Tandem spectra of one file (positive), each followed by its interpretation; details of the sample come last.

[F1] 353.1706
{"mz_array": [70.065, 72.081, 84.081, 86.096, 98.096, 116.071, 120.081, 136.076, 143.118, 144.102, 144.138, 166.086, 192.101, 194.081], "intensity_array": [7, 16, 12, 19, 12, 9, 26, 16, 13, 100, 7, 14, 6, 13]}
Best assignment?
Likely formula C17H24N2O6 ([M+H]+, ion C17H25N2O6+). Likely class: Carboxylic acids and derivatives. (p = 0.95). Eluted at 0.8 min.
Assigned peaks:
  70.065 C4H8N+
  72.081 C4H10N+
  84.081 C5H10N+
  86.096 C5H12N+
  98.096 C6H12N+
  116.071 C5H10NO2+
  120.081 C8H10N+
  136.076 C8H10NO+
  143.118 C7H15N2O+
  144.102 C7H14NO2+
  144.138 C8H18NO+
  166.086 C9H12NO2+
  192.101 C11H14NO2+
  194.081 C10H12NO3+

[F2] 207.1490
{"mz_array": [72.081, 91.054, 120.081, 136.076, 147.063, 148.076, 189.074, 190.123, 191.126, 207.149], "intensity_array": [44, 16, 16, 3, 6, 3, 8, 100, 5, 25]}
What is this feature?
Ion formula C12H19N2O+; adduct and structure open. Likely class: Benzene and substituted derivatives. (p = 1.00). Eluted at 0.8 min.
Assigned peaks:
  72.081 C4H10N+
  91.054 C7H7+
  120.081 C8H10N+ (C4H9NO lost)
  190.123 C12H16NO+ (NH3 lost)
  207.149 precursor

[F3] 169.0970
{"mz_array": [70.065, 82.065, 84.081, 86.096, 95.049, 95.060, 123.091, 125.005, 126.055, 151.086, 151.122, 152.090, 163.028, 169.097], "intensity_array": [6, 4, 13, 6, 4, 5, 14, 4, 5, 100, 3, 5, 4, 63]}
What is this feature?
Likely formula C8H12N2O2 ([M+H]+, ion C8H13N2O2+). (p = 0.82). Eluted at 0.8 min.
Assigned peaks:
  70.065 C4H8N+ (C4H5NO2 lost)
  82.065 C5H8N+ (C3H5NO2 lost)
  84.081 C5H10N+ (C3H3NO2 lost)
  86.096 C5H12N+ (C3HNO2 lost)
  95.049 C6H7O+ (C2H6N2O lost)
  95.060 C5H7N2+ (C3H6O2 lost)
  123.091 C7H11N2+ (CH2O2 lost)
  126.055 C6H8NO2+ (C2H5N lost)
  151.086 C8H11N2O+ (H2O lost)
  169.097 precursor

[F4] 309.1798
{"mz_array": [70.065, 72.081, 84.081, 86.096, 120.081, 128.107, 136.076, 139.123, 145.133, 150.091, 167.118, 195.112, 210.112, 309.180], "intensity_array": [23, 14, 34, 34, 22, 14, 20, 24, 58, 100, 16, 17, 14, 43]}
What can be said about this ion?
Likely formula C16H24N2O4 ([M+H]+, ion C16H25N2O4+). Likely class: Carboxylic acids and derivatives. (p = 0.91). Eluted at 0.9 min.
Assigned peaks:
  70.065 C4H8N+
  72.081 C4H10N+
  84.081 C5H10N+
  86.096 C5H12N+
  120.081 C8H10N+
  128.107 C7H14NO+
  136.076 C8H10NO+
  139.123 C8H15N2+
  145.133 C7H17N2O+
  150.091 C9H12NO+
  167.118 C9H15N2O+
  195.112 C10H15N2O2+
  210.112 C11H16NO3+ (C5H9NO lost)
  309.180 precursor
Chance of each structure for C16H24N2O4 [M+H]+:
  CC(=O)NCCCCCNC(Cc1ccc(O)cc1)C(=O)O 0.09
  Bestatin, CC(C)CC(NC(=O)C(O)C(N)Cc1ccccc1)C(=O)O 0.06
  something else 0.85

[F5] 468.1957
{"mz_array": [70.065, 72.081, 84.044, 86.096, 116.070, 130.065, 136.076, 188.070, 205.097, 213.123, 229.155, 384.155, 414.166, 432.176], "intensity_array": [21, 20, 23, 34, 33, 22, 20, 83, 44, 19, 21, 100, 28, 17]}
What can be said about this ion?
Likely formula C21H29N3O9 ([M+H]+, ion C21H30N3O9+). (p = 0.97). Eluted at 0.9 min.
Assigned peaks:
  70.065 C4H8N+
  72.081 C4H10N+
  84.044 C4H6NO+
  86.096 C5H12N+
  116.070 C5H10NO2+
  130.065 C9H8N+
  136.076 C8H10NO+
  188.070 C11H10NO2+
  205.097 C11H13N2O2+
  213.123 C10H17N2O3+
  229.155 C11H21N2O3+
  384.155 C20H22N3O5+ (CH8O4 lost)
  414.166 C21H24N3O6+ (3 H2O lost)
  432.176 C21H26N3O7+ (2 H2O lost)
Chance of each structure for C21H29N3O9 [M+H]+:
  CC(O)C(NCC(=O)C(O)C(O)C(O)CO)C(=O)NC(Cc1c[nH]c2ccccc12)C(=O)O (in silico) 0.15
  something else 0.85

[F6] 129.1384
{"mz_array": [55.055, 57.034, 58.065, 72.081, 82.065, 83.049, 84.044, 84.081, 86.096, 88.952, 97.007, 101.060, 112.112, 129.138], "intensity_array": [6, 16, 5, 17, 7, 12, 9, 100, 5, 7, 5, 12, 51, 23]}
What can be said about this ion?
Ion formula C7H17N2+; adduct and structure open. Likely class: Organonitrogen compounds. (p = 1.00). Eluted at 0.9 min.
Assigned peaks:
  55.055 C4H7+ (C3H10N2 lost)
  58.065 C3H8N+ (C4H9N lost)
  72.081 C4H10N+ (C3H7N lost)
  84.081 C5H10N+ (C2H7N lost)
  86.096 C5H12N+ (C2H5N lost)
  112.112 C7H14N+ (NH3 lost)
  129.138 precursor
Chance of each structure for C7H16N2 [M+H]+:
  3-pyrrolidin-1-ylpropan-1-amine, NCCCN1CCCC1 0.38
  something else 0.62

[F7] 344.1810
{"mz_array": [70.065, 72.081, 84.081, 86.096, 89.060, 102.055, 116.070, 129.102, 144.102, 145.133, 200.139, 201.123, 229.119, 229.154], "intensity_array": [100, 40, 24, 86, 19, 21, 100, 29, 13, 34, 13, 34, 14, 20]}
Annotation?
Likely formula C15H25N3O6 ([M+H]+, ion C15H26N3O6+). (p = 0.94). Eluted at 0.9 min.
Assigned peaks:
  70.065 C4H8N+
  72.081 C4H10N+
  84.081 C5H10N+
  86.096 C5H12N+
  89.060 C4H9O2+
  102.055 C4H8NO2+
  116.070 C5H10NO2+
  129.102 C6H13N2O+
  144.102 C7H14NO2+
  145.133 C7H17N2O+
  200.139 C9H18N3O2+
  201.123 C9H17N2O3+
  229.119 C10H17N2O4+
  229.154 C11H21N2O3+

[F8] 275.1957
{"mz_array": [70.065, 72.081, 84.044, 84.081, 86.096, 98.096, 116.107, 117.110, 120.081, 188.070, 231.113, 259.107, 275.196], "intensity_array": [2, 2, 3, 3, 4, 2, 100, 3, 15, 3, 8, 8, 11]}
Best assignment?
Likely formula C13H26N2O4 ([M+H]+, ion C13H27N2O4+). Likely class: Carboxylic acids and derivatives. (p = 0.97). Eluted at 0.9 min.
Assigned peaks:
  86.096 C5H12N+
  116.107 C6H14NO+
  120.081 C8H10N+
  275.196 precursor

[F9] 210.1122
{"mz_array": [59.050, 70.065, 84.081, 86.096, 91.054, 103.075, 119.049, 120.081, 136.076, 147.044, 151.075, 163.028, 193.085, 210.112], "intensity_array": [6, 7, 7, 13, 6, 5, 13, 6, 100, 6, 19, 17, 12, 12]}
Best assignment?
Formula C11H15NO3, ion [M+H]+. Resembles Tyrosine ethyl ester (CCOC(=O)C(N)Cc1ccc(O)cc1) but not peak for peak; possibly an isomer. Eluted at 1.0 min.
Assigned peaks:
  91.054 C7H7+
  119.049 C8H7O+ (C3H9NO2 lost)
  136.076 C8H10NO+ (C3H6O2 lost)
  147.044 C9H7O2+ (C2H9NO lost)
  151.075 C9H11O2+ (C2H5NO lost)
  193.085 C11H13O3+ (NH3 lost)
  210.112 precursor

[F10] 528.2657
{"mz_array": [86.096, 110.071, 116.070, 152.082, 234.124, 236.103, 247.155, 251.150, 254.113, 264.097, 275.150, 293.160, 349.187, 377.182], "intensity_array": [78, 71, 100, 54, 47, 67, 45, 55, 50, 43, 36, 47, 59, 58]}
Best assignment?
Likely formula C23H37N5O9 ([M+H]+, ion C23H38N5O9+). (p = 0.90). Eluted at 1.0 min.
Assigned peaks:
  86.096 C5H12N+
  110.071 C5H8N3+
  116.070 C5H10NO2+
  152.082 C7H10N3O+
  234.124 C12H16N3O2+
  236.103 C11H14N3O3+
  247.155 C13H19N4O+
  254.113 C11H16N3O4+
  264.097 C12H14N3O4+
Chance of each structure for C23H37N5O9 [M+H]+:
  CC(C)CC(NC(=O)C(Cc1cnc[nH]1)NCC(=O)C(O)C(O)C(O)CO)C(=O)N1CCCC1C(=O)O (in silico) 0.15
  CCC(C)C(NC(=O)C(Cc1cnc[nH]1)NCC(=O)C(O)C(O)C(O)CO)C(=O)N1CCCC1C(=O)O (in silico) 0.05
  something else 0.80

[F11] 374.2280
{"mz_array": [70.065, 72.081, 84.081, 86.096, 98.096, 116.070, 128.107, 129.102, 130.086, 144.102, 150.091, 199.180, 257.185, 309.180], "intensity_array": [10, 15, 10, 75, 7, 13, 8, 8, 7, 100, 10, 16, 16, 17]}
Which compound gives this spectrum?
Likely formula C17H31N3O6 ([M+H]+, ion C17H32N3O6+). (p = 0.94). Eluted at 1.0 min.
Assigned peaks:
  70.065 C4H8N+
  72.081 C4H10N+
  84.081 C5H10N+
  86.096 C5H12N+
  98.096 C6H12N+
  116.070 C5H10NO2+
  128.107 C7H14NO+
  129.102 C6H13N2O+
  130.086 C6H12NO2+
  144.102 C7H14NO2+
  150.091 C9H12NO+
  199.180 C11H23N2O+
  257.185 C13H25N2O3+
  309.180 C16H25N2O4+ (CH7NO2 lost)

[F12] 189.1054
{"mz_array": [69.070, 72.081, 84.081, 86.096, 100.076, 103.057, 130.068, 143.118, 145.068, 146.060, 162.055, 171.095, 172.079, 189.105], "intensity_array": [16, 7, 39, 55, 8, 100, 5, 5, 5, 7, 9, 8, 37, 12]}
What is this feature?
Ion formula probably C8H17N2OS+. (p = 0.60). Eluted at 1.0 min.
Assigned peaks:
  69.070 C5H9+
  72.081 C4H10N+
  84.081 C5H10N+
  86.096 C5H12N+
  100.076 C5H10NO+ (C3H7NS lost)
  103.057 C5H11S+ (C3H6N2O lost)
  130.068 C6H12NS+ (C2H5NO lost)
  143.118 C7H15N2O+ (CH2S lost)
  145.068 C7H13OS+ (CH4N2 lost)
  171.095 C8H15N2S+ (H2O lost)
  172.079 C8H14NOS+ (NH3 lost)
  189.105 precursor

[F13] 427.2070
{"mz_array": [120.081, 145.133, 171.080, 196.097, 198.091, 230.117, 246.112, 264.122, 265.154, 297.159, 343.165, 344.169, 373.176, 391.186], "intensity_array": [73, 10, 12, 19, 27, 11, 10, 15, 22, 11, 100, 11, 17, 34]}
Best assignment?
Likely formula C20H30N2O8 ([M+H]+, ion C20H31N2O8+). (p = 0.99). Eluted at 1.0 min.
Assigned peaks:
  120.081 C8H10N+
  145.133 C7H17N2O+
  171.080 C12H11O+
  196.097 C10H14NO3+
  198.091 C13H12NO+
  230.117 C14H16NO2+
  246.112 C14H16NO3+
  264.122 C14H18NO4+
  265.154 C14H21N2O3+
  297.159 C18H21N2O2+
  343.165 C19H23N2O4+ (CH8O4 lost)
  373.176 C20H25N2O5+ (3 H2O lost)
  391.186 C20H27N2O6+ (2 H2O lost)
Chance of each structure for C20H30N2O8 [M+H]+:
  CC(C)C(NC(=O)C(Cc1ccccc1)NCC(=O)C(O)C(O)C(O)CO)C(=O)O (in silico) 0.13
  something else 0.87

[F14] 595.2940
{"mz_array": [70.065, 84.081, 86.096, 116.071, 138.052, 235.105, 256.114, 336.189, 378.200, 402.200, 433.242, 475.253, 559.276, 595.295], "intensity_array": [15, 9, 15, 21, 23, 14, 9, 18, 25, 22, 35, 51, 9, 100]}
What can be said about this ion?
Likely formula C26H44N4O10 ([M+Na]+, ion C26H44N4NaO10+). (p = 0.95). Eluted at 1.1 min.
Assigned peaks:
  70.065 C4H8N+
  84.081 C5H10N+
  86.096 C5H12N+
  116.071 C5H10NO2+
  138.052 C5H9NNaO2+
  235.105 C10H16N2NaO3+
  336.189 C15H27N3NaO4+
  378.200 C17H29N3NaO5+
  402.200 C19H29N3NaO5+
  433.242 C20H34N4NaO5+
  595.295 precursor

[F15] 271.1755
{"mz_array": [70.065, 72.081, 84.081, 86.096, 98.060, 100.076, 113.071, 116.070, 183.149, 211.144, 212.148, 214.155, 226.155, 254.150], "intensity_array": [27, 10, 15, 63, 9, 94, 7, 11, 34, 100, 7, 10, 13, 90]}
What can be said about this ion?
Likely formula C12H22N4O3 ([M+H]+, ion C12H23N4O3+). (p = 0.87). Eluted at 1.1 min.
Assigned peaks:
  70.065 C4H8N+
  72.081 C4H10N+
  84.081 C5H10N+
  86.096 C5H12N+
  98.060 C5H8NO+
  100.076 C5H10NO+
  113.071 C5H9N2O+
  116.070 C5H10NO2+
  183.149 C10H19N2O+ (C2H4N2O2 lost)
  211.144 C11H19N2O2+ (CH4N2O lost)
  214.155 C10H20N3O2+ (C2H3NO lost)
  226.155 C11H20N3O2+ (CH3NO lost)
  254.150 C12H20N3O3+ (NH3 lost)
Chance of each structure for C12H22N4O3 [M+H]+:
  CC(C)CC1NC(=O)C(CCCNC(N)=O)NC1=O 0.48
  something else 0.52

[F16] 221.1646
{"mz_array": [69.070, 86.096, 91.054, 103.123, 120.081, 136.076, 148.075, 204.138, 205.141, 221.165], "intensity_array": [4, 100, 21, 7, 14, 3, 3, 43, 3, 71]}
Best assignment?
Ion formula C13H21N2O+; adduct and structure open. (p = 1.00). Eluted at 1.1 min.
Assigned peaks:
  86.096 C5H12N+
  91.054 C7H7+
  103.123 C5H15N2+
  120.081 C8H10N+
  204.138 C13H18NO+ (NH3 lost)
  221.165 precursor

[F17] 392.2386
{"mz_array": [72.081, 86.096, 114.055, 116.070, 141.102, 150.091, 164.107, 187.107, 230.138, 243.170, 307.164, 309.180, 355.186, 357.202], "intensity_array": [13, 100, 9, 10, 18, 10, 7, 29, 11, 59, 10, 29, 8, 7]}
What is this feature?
Ion formula probably C17H34N3O7+. This ion alone may not settle the call. (p = 0.84). Eluted at 1.1 min.
Assigned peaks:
  72.081 C4H10N+
  86.096 C5H12N+
  114.055 C5H8NO2+
  116.070 C5H10NO2+
  141.102 C7H13N2O+
  150.091 C9H12NO+
  164.107 C10H14NO+
  187.107 C8H15N2O3+
  230.138 C11H20NO4+
  243.170 C12H23N2O3+
  307.164 C16H23N2O4+ (CH11NO3 lost)
  309.180 C16H25N2O4+ (CH9NO3 lost)
  357.202 C17H29N2O6+ (H2O + NH3 lost)

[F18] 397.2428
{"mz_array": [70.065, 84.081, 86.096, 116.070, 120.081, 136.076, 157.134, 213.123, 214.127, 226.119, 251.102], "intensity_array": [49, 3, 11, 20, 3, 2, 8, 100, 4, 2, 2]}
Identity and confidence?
Likely formula C19H32N4O5 ([M+H]+, ion C19H33N4O5+). Likely class: Polypeptides. (p = 0.99). Eluted at 1.1 min.
Assigned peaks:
  70.065 C4H8N+
  86.096 C5H12N+
  116.070 C5H10NO2+
  157.134 C8H17N2O+
  213.123 C10H17N2O3+
Chance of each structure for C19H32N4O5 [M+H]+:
  CC(C)CC(NC(=O)C(C)N)C(=O)N1CCCC1C(=O)N1CCCC1C(=O)O (in silico) 0.09
  CCC(C)C(NC(=O)C(C)N)C(=O)N1CCCC1C(=O)N1CCCC1C(=O)O (in silico) 0.07
  CC(C)CC(N)C(=O)NC(C)C(=O)N1CCCC1C(=O)N1CCCC1C(=O)O (in silico) 0.03
  something else 0.81

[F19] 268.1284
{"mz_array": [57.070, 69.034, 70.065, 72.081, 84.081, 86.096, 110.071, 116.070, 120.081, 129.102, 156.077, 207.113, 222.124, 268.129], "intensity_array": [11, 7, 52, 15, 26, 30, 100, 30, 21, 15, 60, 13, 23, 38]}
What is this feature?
Likely formula C12H17N3O4 ([M+H]+, ion C12H18N3O4+). (p = 0.97). Eluted at 1.1 min.
Assigned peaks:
  57.070 C4H9+
  69.034 C4H5O+
  70.065 C4H8N+
  72.081 C4H10N+
  84.081 C5H10N+
  86.096 C5H12N+
  110.071 C5H8N3+
  116.070 C5H10NO2+
  120.081 C8H10N+
  129.102 C6H13N2O+
  156.077 C6H10N3O2+
  207.113 C11H15N2O2+ (CH3NO2 lost)
  222.124 C11H16N3O2+ (CH2O2 lost)
  268.129 precursor

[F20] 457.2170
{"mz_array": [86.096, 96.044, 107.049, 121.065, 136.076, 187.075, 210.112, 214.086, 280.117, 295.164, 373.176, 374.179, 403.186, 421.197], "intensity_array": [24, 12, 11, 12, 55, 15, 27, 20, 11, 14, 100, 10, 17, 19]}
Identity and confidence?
Likely formula C21H32N2O9 ([M+H]+, ion C21H33N2O9+). (p = 0.92). Eluted at 1.2 min.
Assigned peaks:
  86.096 C5H12N+
  96.044 C5H6NO+
  107.049 C7H7O+
  121.065 C8H9O+
  136.076 C8H10NO+
  187.075 C12H11O2+
  210.112 C11H16NO3+
  214.086 C13H12NO2+
  280.117 C14H18NO5+
  295.164 C15H23N2O4+
  373.176 C20H25N2O5+ (CH8O4 lost)
  403.186 C21H27N2O6+ (3 H2O lost)
  421.197 C21H29N2O7+ (2 H2O lost)

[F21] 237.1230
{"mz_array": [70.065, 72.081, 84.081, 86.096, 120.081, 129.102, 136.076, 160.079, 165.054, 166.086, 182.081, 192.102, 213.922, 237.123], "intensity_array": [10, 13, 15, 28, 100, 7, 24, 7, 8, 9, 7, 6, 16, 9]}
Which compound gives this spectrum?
Likely formula C12H16N2O3 ([M+H]+, ion C12H17N2O3+). (p = 0.91). Eluted at 1.2 min.
Assigned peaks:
  70.065 C4H8N+
  72.081 C4H10N+
  84.081 C5H10N+
  86.096 C5H12N+
  120.081 C8H10N+
  129.102 C6H13N2O+
  136.076 C8H10NO+
  165.054 C9H9O3+ (C3H8N2 lost)
  166.086 C9H12NO2+ (C3H5NO lost)
  182.081 C9H12NO3+ (C3H5N lost)
  192.102 C11H14NO2+ (CH3NO lost)
  237.123 precursor

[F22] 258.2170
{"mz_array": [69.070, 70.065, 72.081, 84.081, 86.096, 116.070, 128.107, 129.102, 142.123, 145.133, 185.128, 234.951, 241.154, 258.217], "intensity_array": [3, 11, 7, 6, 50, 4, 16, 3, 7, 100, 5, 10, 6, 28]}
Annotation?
Likely formula C13H27N3O2 ([M+H]+, ion C13H28N3O2+). (p = 0.96). Eluted at 1.2 min.
Assigned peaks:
  70.065 C4H8N+
  72.081 C4H10N+
  84.081 C5H10N+
  86.096 C5H12N+
  116.070 C5H10NO2+
  128.107 C7H14NO+
  142.123 C8H16NO+
  145.133 C7H17N2O+
  185.128 C9H17N2O2+ (C4H11N lost)
  258.217 precursor
Chance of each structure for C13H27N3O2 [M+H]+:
  CCC(C)C(N)C(=O)NCCCCCNC(C)=O (in silico) 0.19
  CC(=O)NCCCCCNC(=O)C(N)CC(C)C (in silico) 0.03
  something else 0.78

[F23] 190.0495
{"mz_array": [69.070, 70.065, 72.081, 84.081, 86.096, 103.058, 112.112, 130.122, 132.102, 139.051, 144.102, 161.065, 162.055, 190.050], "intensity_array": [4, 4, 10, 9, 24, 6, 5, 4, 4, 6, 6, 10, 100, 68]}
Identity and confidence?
Likely formula C10H7NO3 ([M+H]+, ion C10H8NO3+). (p = 0.91). Eluted at 1.3 min.
Assigned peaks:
  162.055 C9H8NO2+ (CO lost)
  190.050 precursor
Chance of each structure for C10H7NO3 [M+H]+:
  Kynurenic acid, O=C(O)c1cc(=O)c2ccccc2[nH]1 0.30
  8-hydroxy-2-quinolinecarboxylic acid, O=C(O)c1ccc2cccc(O)c2n1 0.09
  something else 0.61

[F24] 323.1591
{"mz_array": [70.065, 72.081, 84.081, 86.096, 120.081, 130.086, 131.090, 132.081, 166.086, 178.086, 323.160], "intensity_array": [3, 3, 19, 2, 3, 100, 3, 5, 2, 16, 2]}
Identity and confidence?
Level 3: related to the [M+H]+ ion of H-Leu-Phe-OH, CC(C)CC(N)C(=O)NC(Cc1ccccc1)C(=O)O, with +CO2 (+43.9898 Da). Ion C16H23N2O5+, neutral C16H22N2O5. The link is tentative. Eluted at 1.3 min.
Assigned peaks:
  70.065 C4H8N+
  72.081 C4H10N+
  84.081 C5H10N+
  86.096 C5H12N+
  120.081 C8H10N+
  130.086 C6H12NO2+
  132.081 C9H10N+
  166.086 C9H12NO2+
  323.160 precursor

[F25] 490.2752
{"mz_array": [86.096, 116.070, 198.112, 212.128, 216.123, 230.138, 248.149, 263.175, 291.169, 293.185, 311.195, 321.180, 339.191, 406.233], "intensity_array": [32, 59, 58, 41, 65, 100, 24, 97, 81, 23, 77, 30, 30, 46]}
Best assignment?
Likely formula C22H39N3O9 ([M+H]+, ion C22H40N3O9+). (p = 0.92). Eluted at 1.3 min.
Assigned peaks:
  86.096 C5H12N+
  116.070 C5H10NO2+
  198.112 C10H16NO3+
  212.128 C11H18NO3+
  216.123 C10H18NO4+
  230.138 C11H20NO4+
  248.149 C11H22NO5+
  263.175 C15H23N2O2+
  293.185 C16H25N2O3+
  311.195 C16H27N2O4+
  339.191 C17H27N2O5+
  406.233 C21H32N3O5+ (CH8O4 lost)

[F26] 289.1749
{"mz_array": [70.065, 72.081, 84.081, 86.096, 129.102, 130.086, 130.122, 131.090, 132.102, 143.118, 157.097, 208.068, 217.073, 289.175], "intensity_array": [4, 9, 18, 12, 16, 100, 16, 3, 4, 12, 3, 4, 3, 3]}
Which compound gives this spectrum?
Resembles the [M+H]+ spectrum of ValylIsoleucine (CCC(C)C(NC(=O)C(N)C(C)C)C(=O)O, m/z 231.1703); the precursor differs by +C2H2O2. Ion C13H25N2O5+, neutral C13H24N2O5. The formula is firmer than the structure. Eluted at 1.3 min.
Assigned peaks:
  70.065 C4H8N+
  72.081 C4H10N+
  84.081 C5H10N+
  86.096 C5H12N+
  129.102 C6H13N2O+
  130.086 C6H12NO2+
  132.102 C6H14NO2+
  289.175 precursor

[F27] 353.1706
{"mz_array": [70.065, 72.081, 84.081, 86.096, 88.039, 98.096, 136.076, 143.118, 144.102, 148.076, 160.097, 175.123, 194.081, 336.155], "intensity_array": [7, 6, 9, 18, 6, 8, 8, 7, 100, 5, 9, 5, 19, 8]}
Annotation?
Likely formula C17H24N2O6 ([M+H]+, ion C17H25N2O6+). (p = 0.98). Eluted at 1.3 min.
Assigned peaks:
  70.065 C4H8N+
  72.081 C4H10N+
  84.081 C5H10N+
  86.096 C5H12N+
  88.039 C3H6NO2+
  98.096 C6H12N+
  136.076 C8H10NO+
  143.118 C7H15N2O+
  144.102 C7H14NO2+
  148.076 C9H10NO+
  160.097 C7H14NO3+
  175.123 C11H15N2+
  194.081 C10H12NO3+

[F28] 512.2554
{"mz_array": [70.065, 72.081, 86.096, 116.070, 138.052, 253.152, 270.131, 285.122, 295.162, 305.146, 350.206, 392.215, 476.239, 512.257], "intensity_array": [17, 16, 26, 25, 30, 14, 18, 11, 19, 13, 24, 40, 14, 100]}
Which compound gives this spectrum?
Likely formula C22H39N3O9 ([M+Na]+, ion C22H39N3NaO9+). (p = 0.96). Eluted at 1.3 min.
Assigned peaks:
  70.065 C4H8N+
  72.081 C4H10N+
  86.096 C5H12N+
  116.070 C5H10NO2+
  138.052 C5H9NNaO2+
  253.152 C11H22N2NaO3+
  295.162 C13H24N2NaO4+
  305.146 C14H22N2NaO4+
  350.206 C16H29N3NaO4+
  392.215 C18H31N3NaO5+
  512.257 precursor

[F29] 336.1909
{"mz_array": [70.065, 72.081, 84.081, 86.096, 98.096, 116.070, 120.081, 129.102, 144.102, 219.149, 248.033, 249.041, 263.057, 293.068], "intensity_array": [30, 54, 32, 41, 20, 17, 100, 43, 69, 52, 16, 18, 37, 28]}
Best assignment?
Likely formula C17H25N3O4 ([M+H]+, ion C17H26N3O4+). (p = 0.98). Eluted at 1.4 min.
Assigned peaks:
  70.065 C4H8N+
  72.081 C4H10N+
  84.081 C5H10N+
  86.096 C5H12N+
  98.096 C6H12N+
  116.070 C5H10NO2+
  120.081 C8H10N+
  129.102 C6H13N2O+
  144.102 C7H14NO2+
  219.149 C13H19N2O+
Chance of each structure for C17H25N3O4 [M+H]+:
  Phe-Val-Ala, CC(NC(=O)C(NC(=O)C(N)Cc1ccccc1)C(C)C)C(=O)O 0.07
  CC(=O)NC(Cc1ccccc1)C(=O)NC(CCCCN)C(=O)O 0.03
  something else 0.90

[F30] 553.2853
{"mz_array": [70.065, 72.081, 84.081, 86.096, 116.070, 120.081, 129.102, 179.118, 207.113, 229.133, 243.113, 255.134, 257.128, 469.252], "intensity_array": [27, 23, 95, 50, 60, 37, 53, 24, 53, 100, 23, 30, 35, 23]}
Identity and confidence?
Likely formula C26H40N4O9 ([M+H]+, ion C26H41N4O9+). Likely class: Carboxylic acids and derivatives. (p = 0.96). Eluted at 1.4 min.
Assigned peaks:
  70.065 C4H8N+
  72.081 C4H10N+
  84.081 C5H10N+
  86.096 C5H12N+
  116.070 C5H10NO2+
  120.081 C8H10N+
  129.102 C6H13N2O+
  179.118 C10H15N2O+
  207.113 C11H15N2O2+
  229.133 C14H17N2O+
  243.113 C14H15N2O2+
  255.134 C12H19N2O4+
  257.128 C15H17N2O2+
  469.252 C23H37N2O8+ (C3H4N2O lost)
Chance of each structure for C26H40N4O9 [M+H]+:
  NCCCCC(NCC(=O)C(O)C(O)C(O)CO)C(=O)NC(Cc1ccccc1)C(=O)N1CCCC1C(=O)O (in silico) 0.13
  NC(CCCCNCC(=O)C(O)C(O)C(O)CO)C(=O)NC(Cc1ccccc1)C(=O)N1CCCC1C(=O)O (in silico) 0.03
  something else 0.84

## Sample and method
Organism: Homo sapiens
MS platform: Q Exactive
Study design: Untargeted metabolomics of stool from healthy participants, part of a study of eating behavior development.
Method: C18 RP-UHPLC, Q Exactive, positive mode
Material: stool
Extract: ethanol-water (9:1)
Clinical group: healthy
Dataset: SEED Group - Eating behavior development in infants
